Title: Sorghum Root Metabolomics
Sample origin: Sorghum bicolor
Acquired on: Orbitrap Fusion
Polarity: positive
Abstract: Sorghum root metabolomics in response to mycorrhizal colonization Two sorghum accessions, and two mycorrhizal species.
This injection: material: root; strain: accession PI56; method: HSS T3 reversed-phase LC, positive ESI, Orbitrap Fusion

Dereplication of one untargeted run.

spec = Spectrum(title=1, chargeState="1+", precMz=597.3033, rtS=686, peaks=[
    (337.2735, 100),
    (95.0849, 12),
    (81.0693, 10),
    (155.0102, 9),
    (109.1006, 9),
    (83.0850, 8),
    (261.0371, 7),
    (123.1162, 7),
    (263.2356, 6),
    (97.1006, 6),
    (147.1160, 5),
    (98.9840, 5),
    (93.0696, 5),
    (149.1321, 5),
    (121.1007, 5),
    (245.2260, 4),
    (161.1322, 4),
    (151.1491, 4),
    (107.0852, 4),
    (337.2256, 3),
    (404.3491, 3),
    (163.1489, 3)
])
[M+H]+ of LPI 18:2, C27H49O12P. (p = 0.92).
Peak assignments: m/z 81.0693 C6H9+; m/z 83.0850 C6H11+; m/z 93.0696 C7H9+; m/z 95.0849 C7H11+; m/z 97.1006 C7H13+; m/z 98.9840 H4O4P+; m/z 109.1006 C8H13+; m/z 121.1007 C9H13+; m/z 123.1162 C9H15+; m/z 147.1160 C11H15+; m/z 149.1321 C11H17+; m/z 155.0102 C3H8O5P+; m/z 161.1322 C12H17+; m/z 245.2260 C18H29+; m/z 261.0371 C6H14O9P+; m/z 263.2356 C18H31O+; m/z 337.2735 C21H37O3+

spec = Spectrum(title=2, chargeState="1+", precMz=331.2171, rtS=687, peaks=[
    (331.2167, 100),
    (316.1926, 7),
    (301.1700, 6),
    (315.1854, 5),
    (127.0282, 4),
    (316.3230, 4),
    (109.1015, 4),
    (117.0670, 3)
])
Ion C23H27N2+, likely [M+H]+ of C23H26N2; structure open. (p = 0.97).
Ranked candidates for C23H26N2 [M+H]+: Leucomalachite green, CN(C)c1ccc(C(c2ccccc2)c2ccc(N(C)C)cc2)cc1: 0.47; something else: 0.53
Peak assignments: m/z 109.1015 C8H13+; m/z 315.1854 C22H23N2+ (loss of CH4); m/z 316.1926 C22H24N2+•; m/z 331.2167 precursor

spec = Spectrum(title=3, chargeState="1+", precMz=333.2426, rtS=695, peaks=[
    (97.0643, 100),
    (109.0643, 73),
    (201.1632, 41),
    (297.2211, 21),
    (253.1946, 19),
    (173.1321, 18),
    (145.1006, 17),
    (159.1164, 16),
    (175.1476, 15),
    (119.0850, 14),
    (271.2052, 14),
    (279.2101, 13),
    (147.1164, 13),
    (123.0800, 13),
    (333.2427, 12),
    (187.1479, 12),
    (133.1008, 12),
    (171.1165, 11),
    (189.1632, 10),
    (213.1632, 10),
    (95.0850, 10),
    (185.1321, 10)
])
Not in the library, but it fragments like testosterone acetate (CC(=O)OC1CCC2C3CCC4=CC(=O)CCC4(C)C3CCC12C) offset by +2.0157 = +H2. Likely C21H32O3, observed as [M+H]+. Suggests two more hydrogens (a reduced form). Treat the relationship as a lead only.
Peak assignments: m/z 95.0850 C7H11+; m/z 97.0643 C6H9O+; m/z 109.0643 C7H9O+; m/z 119.0850 C9H11+; m/z 123.0800 C8H11O+; m/z 133.1008 C10H13+; m/z 145.1006 C11H13+ (loss of C10H20O3); m/z 147.1164 C11H15+ (loss of C10H18O3); m/z 159.1164 C12H15+ (loss of C9H18O3); m/z 171.1165 C13H15+ (loss of C8H18O3); m/z 173.1321 C13H17+ (loss of C8H16O3); m/z 175.1476 C13H19+ (loss of C8H14O3); m/z 185.1321 C14H17+ (loss of C7H16O3); m/z 187.1479 C14H19+ (loss of C7H14O3); m/z 189.1632 C14H21+ (loss of C7H12O3); m/z 201.1632 C15H21+ (loss of C6H12O3); m/z 213.1632 C16H21+ (loss of C5H12O3); m/z 253.1946 C19H25+ (loss of C2H8O3); m/z 271.2052 C19H27O+ (loss of C2H6O2); m/z 333.2427 precursor

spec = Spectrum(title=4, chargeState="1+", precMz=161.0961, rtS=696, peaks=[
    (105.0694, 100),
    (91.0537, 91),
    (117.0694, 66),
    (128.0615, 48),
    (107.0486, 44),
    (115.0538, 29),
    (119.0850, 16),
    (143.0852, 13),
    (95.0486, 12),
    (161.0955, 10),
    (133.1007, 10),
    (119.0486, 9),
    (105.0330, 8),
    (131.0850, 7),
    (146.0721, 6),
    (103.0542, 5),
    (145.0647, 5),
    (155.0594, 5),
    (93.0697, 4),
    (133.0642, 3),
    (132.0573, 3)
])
Ion formula C11H13O+; adduct and structure open. (p = 1.00).
Peak assignments: m/z 91.0537 C7H7+ (loss of C4H6O); m/z 95.0486 C6H7O+ (loss of C5H6); m/z 103.0542 C8H7+ (loss of C3H6O); m/z 105.0330 C7H5O+ (loss of C4H8); m/z 105.0694 C8H9+ (loss of C3H4O); m/z 107.0486 C7H7O+ (loss of C4H6); m/z 115.0538 C9H7+ (loss of C2H6O); m/z 117.0694 C9H9+ (loss of C2H4O); m/z 119.0486 C8H7O+ (loss of C3H6); m/z 119.0850 C9H11+ (loss of C2H2O); m/z 128.0615 C10H8+•; m/z 131.0850 C10H11+ (loss of CH2O); m/z 133.1007 C10H13+ (loss of CO); m/z 143.0852 C11H11+ (loss of H2O); m/z 145.0647 C10H9O+ (loss of CH4); m/z 161.0955 precursor

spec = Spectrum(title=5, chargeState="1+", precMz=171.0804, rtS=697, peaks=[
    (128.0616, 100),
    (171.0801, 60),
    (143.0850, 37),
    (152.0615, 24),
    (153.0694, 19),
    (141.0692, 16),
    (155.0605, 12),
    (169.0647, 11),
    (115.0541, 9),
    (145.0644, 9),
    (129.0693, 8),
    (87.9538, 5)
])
Ion C12H11O+, likely [M+H]+ of C12H10O; structure open. (p = 0.81).
Peak assignments: m/z 115.0541 C9H7+ (loss of C3H4O); m/z 128.0616 C10H8+•; m/z 129.0693 C10H9+ (loss of C2H2O); m/z 141.0692 C11H9+ (loss of CH2O); m/z 143.0850 C11H11+ (loss of CO); m/z 145.0644 C10H9O+ (loss of C2H2); m/z 152.0615 C12H8+•; m/z 153.0694 C12H9+ (loss of H2O); m/z 171.0801 precursor

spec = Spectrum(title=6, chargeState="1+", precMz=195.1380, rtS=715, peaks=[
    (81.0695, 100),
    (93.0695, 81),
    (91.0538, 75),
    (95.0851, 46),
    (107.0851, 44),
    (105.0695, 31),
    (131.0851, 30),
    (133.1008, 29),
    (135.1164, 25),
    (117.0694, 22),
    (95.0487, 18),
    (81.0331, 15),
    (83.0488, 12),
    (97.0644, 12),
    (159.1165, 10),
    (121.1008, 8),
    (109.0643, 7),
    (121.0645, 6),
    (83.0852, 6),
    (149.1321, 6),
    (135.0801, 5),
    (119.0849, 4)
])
Ion formula C12H19O2+; adduct and structure open. (p = 1.00).
Peak assignments: m/z 81.0331 C5H5O+ (loss of C7H14O); m/z 81.0695 C6H9+ (loss of C6H10O2); m/z 83.0488 C5H7O+ (loss of C7H12O); m/z 83.0852 C6H11+ (loss of C6H8O2); m/z 91.0538 C7H7+ (loss of C5H12O2); m/z 93.0695 C7H9+ (loss of C5H10O2); m/z 95.0487 C6H7O+ (loss of C6H12O); m/z 95.0851 C7H11+ (loss of C5H8O2); m/z 97.0644 C6H9O+ (loss of C6H10O); m/z 105.0695 C8H9+ (loss of C4H10O2); m/z 107.0851 C8H11+ (loss of C4H8O2); m/z 109.0643 C7H9O+ (loss of C5H10O); m/z 117.0694 C9H9+ (loss of C3H10O2); m/z 119.0849 C9H11+ (loss of C3H8O2); m/z 121.0645 C8H9O+ (loss of C4H10O); m/z 121.1008 C9H13+ (loss of C3H6O2); m/z 131.0851 C10H11+ (loss of C2H8O2); m/z 133.1008 C10H13+ (loss of C2H6O2); m/z 135.0801 C9H11O+ (loss of C3H8O); m/z 135.1164 C10H15+ (loss of C2H4O2); m/z 149.1321 C11H17+ (loss of CH2O2); m/z 159.1165 C12H15+ (loss of 2 H2O)

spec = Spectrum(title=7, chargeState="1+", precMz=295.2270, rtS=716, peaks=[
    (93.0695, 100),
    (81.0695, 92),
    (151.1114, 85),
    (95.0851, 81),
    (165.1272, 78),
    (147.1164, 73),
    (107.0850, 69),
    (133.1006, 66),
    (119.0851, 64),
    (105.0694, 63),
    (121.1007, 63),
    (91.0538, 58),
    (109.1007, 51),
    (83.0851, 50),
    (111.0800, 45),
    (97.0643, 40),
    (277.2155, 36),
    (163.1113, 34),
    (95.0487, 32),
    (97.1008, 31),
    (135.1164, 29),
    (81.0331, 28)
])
Ion formula C18H31O3+; adduct and structure open. (p = 1.00).
Peak assignments: m/z 81.0331 C5H5O+; m/z 81.0695 C6H9+; m/z 83.0851 C6H11+; m/z 91.0538 C7H7+; m/z 93.0695 C7H9+; m/z 95.0487 C6H7O+; m/z 95.0851 C7H11+; m/z 97.0643 C6H9O+ (loss of C12H22O2); m/z 97.1008 C7H13+ (loss of C11H18O3); m/z 105.0694 C8H9+ (loss of C10H22O3); m/z 107.0850 C8H11+ (loss of C10H20O3); m/z 109.1007 C8H13+ (loss of C10H18O3); m/z 111.0800 C7H11O+ (loss of C11H20O2); m/z 119.0851 C9H11+ (loss of C9H20O3); m/z 121.1007 C9H13+ (loss of C9H18O3); m/z 133.1006 C10H13+ (loss of C8H18O3); m/z 135.1164 C10H15+ (loss of C8H16O3); m/z 147.1164 C11H15+ (loss of C7H16O3); m/z 151.1114 C10H15O+ (loss of C8H16O2); m/z 163.1113 C11H15O+ (loss of C7H16O2); m/z 165.1272 C11H17O+ (loss of C7H14O2); m/z 277.2155 C18H29O2+ (loss of H2O)

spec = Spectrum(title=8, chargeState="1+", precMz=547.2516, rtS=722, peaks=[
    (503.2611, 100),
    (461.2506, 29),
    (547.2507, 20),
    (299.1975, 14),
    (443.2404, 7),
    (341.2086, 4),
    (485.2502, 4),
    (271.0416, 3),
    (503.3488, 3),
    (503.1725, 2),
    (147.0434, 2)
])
Ion C27H40NaO10+, likely [M+Na]+ of C27H40O10; structure open. (p = 0.98).
Peak assignments: m/z 299.1975 C18H28NaO2+; m/z 443.2404 C26H35O6+ (loss of CH5NaO4); m/z 461.2506 C24H38NaO7+ (loss of C3H2O3); m/z 503.2611 C26H40NaO8+ (loss of CO2); m/z 547.2507 precursor

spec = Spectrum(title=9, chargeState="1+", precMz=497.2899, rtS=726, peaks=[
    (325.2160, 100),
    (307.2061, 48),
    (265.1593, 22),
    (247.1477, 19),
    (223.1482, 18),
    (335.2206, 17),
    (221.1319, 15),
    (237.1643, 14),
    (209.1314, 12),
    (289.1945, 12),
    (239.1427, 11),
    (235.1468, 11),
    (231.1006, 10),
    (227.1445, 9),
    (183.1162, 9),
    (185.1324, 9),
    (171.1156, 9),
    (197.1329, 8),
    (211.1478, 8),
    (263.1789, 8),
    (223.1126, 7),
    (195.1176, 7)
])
Ion formula C30H41O6+; adduct and structure open. (p = 1.00).
Peak assignments: m/z 171.1156 C13H15+; m/z 183.1162 C14H15+; m/z 185.1324 C14H17+; m/z 209.1314 C16H17+; m/z 211.1478 C16H19+; m/z 221.1319 C17H17+; m/z 223.1482 C17H19+; m/z 231.1006 C14H15O3+; m/z 235.1468 C18H19+; m/z 239.1427 C17H19O+; m/z 247.1477 C19H19+; m/z 263.1789 C20H23+; m/z 289.1945 C22H25+; m/z 325.2160 C22H29O2+ (loss of C8H12O4); m/z 335.2206 C20H31O4+ (loss of C10H10O2)

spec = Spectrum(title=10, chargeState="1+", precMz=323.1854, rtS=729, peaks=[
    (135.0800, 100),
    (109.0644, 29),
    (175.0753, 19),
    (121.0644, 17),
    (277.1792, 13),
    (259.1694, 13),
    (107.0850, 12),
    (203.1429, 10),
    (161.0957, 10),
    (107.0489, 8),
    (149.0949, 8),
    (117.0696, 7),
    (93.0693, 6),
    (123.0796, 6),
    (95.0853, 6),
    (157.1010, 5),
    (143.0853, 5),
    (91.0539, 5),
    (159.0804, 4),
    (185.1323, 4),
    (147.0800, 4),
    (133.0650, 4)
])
Ion C18H27O5+, likely [M+H]+ of C18H26O5; structure open. (p = 0.82).
Peak assignments: m/z 91.0539 C7H7+; m/z 93.0693 C7H9+; m/z 95.0853 C7H11+; m/z 107.0489 C7H7O+; m/z 107.0850 C8H11+; m/z 109.0644 C7H9O+; m/z 117.0696 C9H9+; m/z 121.0644 C8H9O+; m/z 123.0796 C8H11O+; m/z 135.0800 C9H11O+ (loss of C9H16O4); m/z 143.0853 C11H11+ (loss of C7H16O5); m/z 147.0800 C10H11O+ (loss of C8H16O4); m/z 149.0949 C10H13O+ (loss of C8H14O4); m/z 157.1010 C12H13+ (loss of C6H14O5); m/z 159.0804 C11H11O+ (loss of C7H16O4); m/z 161.0957 C11H13O+ (loss of C7H14O4); m/z 175.0753 C11H11O2+ (loss of C7H16O3); m/z 185.1323 C14H17+ (loss of C4H10O5); m/z 203.1429 C14H19O+ (loss of C4H8O4); m/z 259.1694 C17H23O2+ (loss of CH2O2 + H2O); m/z 277.1792 C17H25O3+ (loss of CH2O2)

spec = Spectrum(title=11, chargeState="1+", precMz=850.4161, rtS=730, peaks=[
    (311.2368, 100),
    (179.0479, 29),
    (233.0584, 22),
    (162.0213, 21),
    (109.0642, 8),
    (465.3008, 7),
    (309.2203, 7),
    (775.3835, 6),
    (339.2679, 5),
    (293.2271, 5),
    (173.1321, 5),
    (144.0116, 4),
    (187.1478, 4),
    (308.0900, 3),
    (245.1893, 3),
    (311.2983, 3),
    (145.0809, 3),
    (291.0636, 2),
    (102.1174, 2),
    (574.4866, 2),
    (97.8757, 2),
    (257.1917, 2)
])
Unknown.

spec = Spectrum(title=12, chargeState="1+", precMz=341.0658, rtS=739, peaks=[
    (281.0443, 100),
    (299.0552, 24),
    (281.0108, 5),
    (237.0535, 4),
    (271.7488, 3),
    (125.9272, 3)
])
Ion formula C18H13O7+; adduct and structure open. (p = 0.98).
Peak assignments: m/z 237.0535 C15H9O3+ (loss of C3H4O4); m/z 281.0443 C16H9O5+ (loss of C2H4O2)

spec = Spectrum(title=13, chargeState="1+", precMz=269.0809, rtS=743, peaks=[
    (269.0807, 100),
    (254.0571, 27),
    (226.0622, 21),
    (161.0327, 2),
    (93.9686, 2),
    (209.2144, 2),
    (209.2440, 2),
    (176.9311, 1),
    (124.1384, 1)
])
Ion C16H13O4+, likely [M+H]+ of C16H12O4; structure open. Class: Flavonoids. (p = 0.97).
Ranked candidates for C16H12O4 [M+H]+: Tectochrysin, COc1cc(O)c2c(=O)cc(-c3ccccc3)oc2c1: 0.13; Trigraecum, COc1cc2c(=O)cc(-c3ccccc3)oc2cc1O: 0.03; something else: 0.84
Peak assignments: m/z 226.0622 C14H10O3+•; m/z 254.0571 C15H10O4+•; m/z 269.0807 precursor

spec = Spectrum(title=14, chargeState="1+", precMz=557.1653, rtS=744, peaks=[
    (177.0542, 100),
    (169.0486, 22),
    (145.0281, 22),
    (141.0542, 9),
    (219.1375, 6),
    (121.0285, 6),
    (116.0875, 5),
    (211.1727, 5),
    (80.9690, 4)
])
Ion formula C28H29O12+; adduct and structure open. (p = 0.91).
Peak assignments: m/z 121.0285 C7H5O2+; m/z 141.0542 C7H9O3+; m/z 145.0281 C9H5O2+; m/z 169.0486 C8H9O4+; m/z 177.0542 C10H9O3+; m/z 219.1375 C14H19O2+

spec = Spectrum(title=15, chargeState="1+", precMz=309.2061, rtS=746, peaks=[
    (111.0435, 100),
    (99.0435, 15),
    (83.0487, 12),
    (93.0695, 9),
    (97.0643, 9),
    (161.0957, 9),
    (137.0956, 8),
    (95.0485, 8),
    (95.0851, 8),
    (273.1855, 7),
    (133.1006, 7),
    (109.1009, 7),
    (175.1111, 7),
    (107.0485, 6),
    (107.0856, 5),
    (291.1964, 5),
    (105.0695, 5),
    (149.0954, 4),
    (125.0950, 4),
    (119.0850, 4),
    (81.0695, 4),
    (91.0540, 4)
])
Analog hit: FA 18:3;O2 | [M+H-H2O]+ | delta +15.9949 | +O. Ion formula C18H29O4+. The scaffold is a hypothesis.
Peak assignments: m/z 81.0695 C6H9+; m/z 83.0487 C5H7O+; m/z 91.0540 C7H7+; m/z 93.0695 C7H9+; m/z 95.0485 C6H7O+; m/z 95.0851 C7H11+; m/z 97.0643 C6H9O+; m/z 99.0435 C5H7O2+; m/z 105.0695 C8H9+; m/z 107.0485 C7H7O+; m/z 107.0856 C8H11+; m/z 109.1009 C8H13+; m/z 111.0435 C6H7O2+ (loss of C12H22O2); m/z 119.0850 C9H11+ (loss of C9H18O4); m/z 125.0950 C8H13O+ (loss of C10H16O3); m/z 133.1006 C10H13+ (loss of C8H16O4); m/z 137.0956 C9H13O+ (loss of C9H16O3); m/z 149.0954 C10H13O+ (loss of C8H16O3); m/z 161.0957 C11H13O+ (loss of C7H16O3); m/z 175.1111 C12H15O+ (loss of C6H14O3)

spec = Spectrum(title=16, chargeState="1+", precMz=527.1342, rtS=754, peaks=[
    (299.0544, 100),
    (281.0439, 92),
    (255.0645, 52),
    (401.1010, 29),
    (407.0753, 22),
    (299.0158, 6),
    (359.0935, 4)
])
Ion C30H23O9+, likely [M+H]+ of C30H22O9; structure open. (p = 0.91).
Ranked candidates for C30H22O9 [M+H]+: Daphnodorin A, O=C(c1c(O)cc(O)cc1O)c1c(-c2ccc(O)cc2)oc2cc(O)c3c(c12)OC(c1ccc(O)cc1)CC3: 0.48; something else: 0.52
Peak assignments: m/z 255.0645 C15H11O4+; m/z 281.0439 C16H9O5+; m/z 299.0544 C16H11O6+; m/z 401.1010 C24H17O6+ (loss of C6H6O3); m/z 407.0753 C22H15O8+ (loss of C8H8O)

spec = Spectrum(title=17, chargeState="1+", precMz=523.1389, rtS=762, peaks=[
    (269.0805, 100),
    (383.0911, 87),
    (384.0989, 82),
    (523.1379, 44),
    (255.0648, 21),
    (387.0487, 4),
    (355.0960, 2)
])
Best ion formula, uncertain: C31H23O8+. (p = 0.62).
Peak assignments: m/z 255.0648 C15H11O4+; m/z 269.0805 C16H13O4+; m/z 383.0911 C24H15O5+ (loss of C7H8O3); m/z 384.0989 C24H16O5+•; m/z 523.1379 precursor

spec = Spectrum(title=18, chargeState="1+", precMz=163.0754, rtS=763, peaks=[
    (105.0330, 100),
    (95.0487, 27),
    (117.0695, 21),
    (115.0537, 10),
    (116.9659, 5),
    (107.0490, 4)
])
Ion formula C10H11O2+; adduct and structure open. (p = 1.00).
Peak assignments: m/z 95.0487 C6H7O+ (loss of C4H4O); m/z 105.0330 C7H5O+ (loss of C3H6O); m/z 115.0537 C9H7+ (loss of CH4O2); m/z 117.0695 C9H9+ (loss of CH2O2)

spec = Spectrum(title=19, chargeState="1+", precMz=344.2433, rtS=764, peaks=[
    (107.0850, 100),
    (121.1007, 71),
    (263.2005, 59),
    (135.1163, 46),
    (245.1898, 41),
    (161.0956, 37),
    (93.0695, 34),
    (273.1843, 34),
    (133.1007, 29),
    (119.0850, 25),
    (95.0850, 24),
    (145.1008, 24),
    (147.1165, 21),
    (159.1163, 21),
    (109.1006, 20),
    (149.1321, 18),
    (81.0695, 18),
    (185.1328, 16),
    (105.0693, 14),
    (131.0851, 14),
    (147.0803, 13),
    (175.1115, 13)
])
Ion C18H34NO5+, likely [M+NH4]+ of C18H30O5; structure open. (p = 0.97).
Peak assignments: m/z 81.0695 C6H9+; m/z 93.0695 C7H9+; m/z 95.0850 C7H11+; m/z 105.0693 C8H9+; m/z 107.0850 C8H11+; m/z 109.1006 C8H13+; m/z 119.0850 C9H11+; m/z 121.1007 C9H13+; m/z 131.0851 C10H11+; m/z 133.1007 C10H13+; m/z 135.1163 C10H15+; m/z 145.1008 C11H13+ (loss of C7H21NO5); m/z 147.0803 C10H11O+ (loss of C8H23NO4); m/z 147.1165 C11H15+ (loss of C7H19NO5); m/z 149.1321 C11H17+ (loss of C7H17NO5); m/z 159.1163 C12H15+ (loss of C6H19NO5); m/z 161.0956 C11H13O+ (loss of C7H21NO4); m/z 175.1115 C12H15O+ (loss of C6H19NO4); m/z 185.1328 C14H17+ (loss of C4H17NO5); m/z 245.1898 C17H25O+ (loss of CH9NO4); m/z 263.2005 C17H27O2+ (loss of CH7NO3); m/z 273.1843 C18H25O2+ (loss of H9NO3)

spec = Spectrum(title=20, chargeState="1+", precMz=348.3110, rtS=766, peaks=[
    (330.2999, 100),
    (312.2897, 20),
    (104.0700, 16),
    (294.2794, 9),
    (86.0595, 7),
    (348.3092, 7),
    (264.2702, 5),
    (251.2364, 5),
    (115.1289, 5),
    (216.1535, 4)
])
Ion C19H42NO4+, likely [M+H]+ of C19H41NO4; structure open. (p = 0.98).
Peak assignments: m/z 86.0595 C4H8NO+; m/z 104.0700 C4H10NO2+; m/z 251.2364 C17H31O+ (loss of C2H11NO3); m/z 330.2999 C19H40NO3+ (loss of H2O); m/z 348.3092 precursor

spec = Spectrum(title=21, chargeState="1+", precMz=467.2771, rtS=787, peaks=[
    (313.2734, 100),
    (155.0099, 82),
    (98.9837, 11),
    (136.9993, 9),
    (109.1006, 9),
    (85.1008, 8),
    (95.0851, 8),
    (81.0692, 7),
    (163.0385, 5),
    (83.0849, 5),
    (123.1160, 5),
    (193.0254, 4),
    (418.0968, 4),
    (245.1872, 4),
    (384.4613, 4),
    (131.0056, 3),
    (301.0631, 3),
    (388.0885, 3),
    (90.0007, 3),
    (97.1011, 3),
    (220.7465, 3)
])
Ion formula C22H44O8P+; adduct and structure open. (p = 0.95).
Peak assignments: m/z 81.0692 C6H9+; m/z 83.0849 C6H11+; m/z 85.1008 C6H13+; m/z 95.0851 C7H11+; m/z 98.9837 H4O4P+; m/z 109.1006 C8H13+; m/z 123.1160 C9H15+; m/z 136.9993 C3H6O4P+; m/z 155.0099 C3H8O5P+; m/z 163.0385 C9H7O3+; m/z 193.0254 C6H10O5P+; m/z 313.2734 C19H37O3+ (loss of C3H7O5P)

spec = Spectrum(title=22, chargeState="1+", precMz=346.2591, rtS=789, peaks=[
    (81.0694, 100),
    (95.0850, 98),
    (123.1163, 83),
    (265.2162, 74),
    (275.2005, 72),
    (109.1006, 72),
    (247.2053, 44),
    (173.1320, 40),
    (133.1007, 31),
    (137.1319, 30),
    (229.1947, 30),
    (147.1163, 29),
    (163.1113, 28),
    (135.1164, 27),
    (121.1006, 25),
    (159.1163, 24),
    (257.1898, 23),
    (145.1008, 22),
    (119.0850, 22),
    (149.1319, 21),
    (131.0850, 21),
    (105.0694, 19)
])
Ion C18H36NO5+, likely [M+NH4]+ of C18H32O5; structure open. (p = 0.99).
Peak assignments: m/z 81.0694 C6H9+; m/z 95.0850 C7H11+; m/z 105.0694 C8H9+; m/z 109.1006 C8H13+; m/z 119.0850 C9H11+; m/z 121.1006 C9H13+; m/z 123.1163 C9H15+; m/z 131.0850 C10H11+; m/z 133.1007 C10H13+; m/z 135.1164 C10H15+; m/z 137.1319 C10H17+; m/z 145.1008 C11H13+; m/z 147.1163 C11H15+ (loss of C7H21NO5); m/z 149.1319 C11H17+ (loss of C7H19NO5); m/z 159.1163 C12H15+ (loss of C6H21NO5); m/z 163.1113 C11H15O+ (loss of C7H21NO4); m/z 173.1320 C13H17+ (loss of C5H19NO5); m/z 229.1947 C17H25+ (loss of CH11NO5); m/z 247.2053 C17H27O+ (loss of CH9NO4); m/z 257.1898 C18H25O+ (loss of H11NO4); m/z 265.2162 C17H29O2+ (loss of CH7NO3); m/z 275.2005 C18H27O2+ (loss of H9NO3)

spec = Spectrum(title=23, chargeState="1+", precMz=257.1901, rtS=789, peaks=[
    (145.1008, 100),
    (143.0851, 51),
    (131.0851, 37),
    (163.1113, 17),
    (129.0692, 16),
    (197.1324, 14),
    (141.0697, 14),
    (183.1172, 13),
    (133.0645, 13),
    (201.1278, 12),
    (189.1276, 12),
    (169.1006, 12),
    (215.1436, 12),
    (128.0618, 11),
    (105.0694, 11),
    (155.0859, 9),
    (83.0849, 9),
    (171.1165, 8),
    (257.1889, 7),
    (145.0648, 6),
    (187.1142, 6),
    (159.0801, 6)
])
Ion formula C18H25O+; adduct and structure open. (p = 0.99).
Peak assignments: m/z 83.0849 C6H11+ (loss of C12H14O); m/z 105.0694 C8H9+ (loss of C10H16O); m/z 128.0618 C10H8+•; m/z 129.0692 C10H9+ (loss of C8H16O); m/z 131.0851 C10H11+ (loss of C8H14O); m/z 133.0645 C9H9O+ (loss of C9H16); m/z 141.0697 C11H9+ (loss of C7H16O); m/z 143.0851 C11H11+ (loss of C7H14O); m/z 145.0648 C10H9O+ (loss of C8H16); m/z 145.1008 C11H13+ (loss of C7H12O); m/z 155.0859 C12H11+ (loss of C6H14O); m/z 159.0801 C11H11O+ (loss of C7H14); m/z 163.1113 C11H15O+ (loss of C7H10); m/z 169.1006 C13H13+ (loss of C5H12O); m/z 171.1165 C13H15+ (loss of C5H10O); m/z 183.1172 C14H15+ (loss of C4H10O); m/z 189.1276 C13H17O+ (loss of C5H8); m/z 197.1324 C15H17+ (loss of C3H8O); m/z 257.1889 precursor

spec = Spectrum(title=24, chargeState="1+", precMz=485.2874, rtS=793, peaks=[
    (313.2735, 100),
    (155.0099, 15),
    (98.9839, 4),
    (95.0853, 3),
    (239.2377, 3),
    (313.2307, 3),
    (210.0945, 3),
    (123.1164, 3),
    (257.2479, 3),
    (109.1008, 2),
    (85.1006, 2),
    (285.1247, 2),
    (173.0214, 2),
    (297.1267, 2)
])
Tentative: LPG 16:0 (C22H45O9P, [M+H]+).
Peak assignments: m/z 109.1008 C8H13+; m/z 155.0099 C3H8O5P+; m/z 313.2735 C19H37O3+ (loss of C3H9O6P)

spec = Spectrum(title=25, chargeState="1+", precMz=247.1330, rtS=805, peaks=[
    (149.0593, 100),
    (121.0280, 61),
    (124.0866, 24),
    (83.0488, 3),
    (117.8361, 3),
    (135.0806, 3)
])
Ion formula C15H19O3+; adduct and structure open. (p = 1.00).
Peak assignments: m/z 121.0280 C7H5O2+ (loss of C8H14O); m/z 149.0593 C9H9O2+ (loss of C6H10O)
